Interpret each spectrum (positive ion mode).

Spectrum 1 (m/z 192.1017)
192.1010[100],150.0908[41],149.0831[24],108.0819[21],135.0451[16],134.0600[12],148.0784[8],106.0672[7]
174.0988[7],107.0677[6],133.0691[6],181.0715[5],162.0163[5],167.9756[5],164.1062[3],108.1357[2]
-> Composition C11H14NO2+; not identified further. (p = 1.00). Observed at 2.4 min.
Fragment ions: 192.1010 C11H14NO2+ (precursor); 164.1062 C10H14NO+; 150.0908 C9H12NO+; 135.0451 C8H7O2+; 134.0600 C8H8NO+; 108.0819 C7H10N+

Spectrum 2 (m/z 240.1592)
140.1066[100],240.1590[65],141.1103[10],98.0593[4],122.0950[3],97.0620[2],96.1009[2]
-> C13H22NO3+; most likely C13H21NO3 as [M+H]+. No structure assigned. (p = 0.95). Observed at 2.8 min.
Fragment ions: 240.1590 C13H22NO3+ (precursor); 140.1066 C8H14NO+; 98.0593 C5H8NO+

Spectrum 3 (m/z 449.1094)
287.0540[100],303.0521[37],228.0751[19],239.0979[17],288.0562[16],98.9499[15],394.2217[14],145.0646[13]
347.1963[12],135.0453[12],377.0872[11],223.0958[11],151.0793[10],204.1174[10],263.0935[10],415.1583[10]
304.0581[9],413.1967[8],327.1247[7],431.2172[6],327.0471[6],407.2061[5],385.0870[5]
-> Composition C21H21O11+; not identified further. (p = 0.95). Observed at 3.4 min.
Fragment ions: 377.0872 C18H17O9+; 327.1247 C19H19O5+; 327.0471 C17H11O7+; 303.0521 C15H11O7+; 287.0540 C15H11O6+; 263.0935 C14H15O5+; 223.0958 C12H15O4+; 145.0646 C10H9O+; 135.0453 C8H7O2+

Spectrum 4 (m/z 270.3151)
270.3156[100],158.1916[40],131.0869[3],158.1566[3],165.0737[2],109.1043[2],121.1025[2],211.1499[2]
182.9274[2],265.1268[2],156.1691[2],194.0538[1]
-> Composition C18H40N+; not identified further. (p = 0.98). Observed at 5.8 min.
Fragment ions: 270.3156 C18H40N+ (precursor); 158.1916 C10H24N+

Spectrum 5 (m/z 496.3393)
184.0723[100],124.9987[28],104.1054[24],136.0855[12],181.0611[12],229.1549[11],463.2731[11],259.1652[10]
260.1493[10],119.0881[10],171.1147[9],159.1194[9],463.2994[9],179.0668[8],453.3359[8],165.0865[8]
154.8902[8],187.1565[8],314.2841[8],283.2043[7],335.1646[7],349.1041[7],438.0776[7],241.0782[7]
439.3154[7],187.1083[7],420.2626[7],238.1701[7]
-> lysophosphatidylcholine; LPC 16:0; C24H50NO7P; [M+H]+. The spectrum gives chain length, not branching or attachment site. Observed at 6.0 min.
Fragment ions: 453.3359 C23H50O6P+; 439.3154 C22H48O6P+; 314.2841 C22H36N+; 283.2043 C13H32O4P+; 184.0723 C5H15NO4P+; 181.0611 C6H14O4P+; 124.9987 C2H6O4P+

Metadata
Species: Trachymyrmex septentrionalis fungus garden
Mass spectrometer: maXis
Preparation in this study: Fungus gardens extracted with dichloromethane:methanol 2:1; UltiMate 3000 UPLC, Kinetex C18 1.7 um 50x2.1 mm column, maXis Q-TOF, ESI positive.
Run details: latitude and longitude as deposited: 34.41 N, 78.98 W; extract: dichloromethane-methanol 2:1; material: fungus garden; method: reverse phase C18, ESI positive, maXis Q-TOF
Study: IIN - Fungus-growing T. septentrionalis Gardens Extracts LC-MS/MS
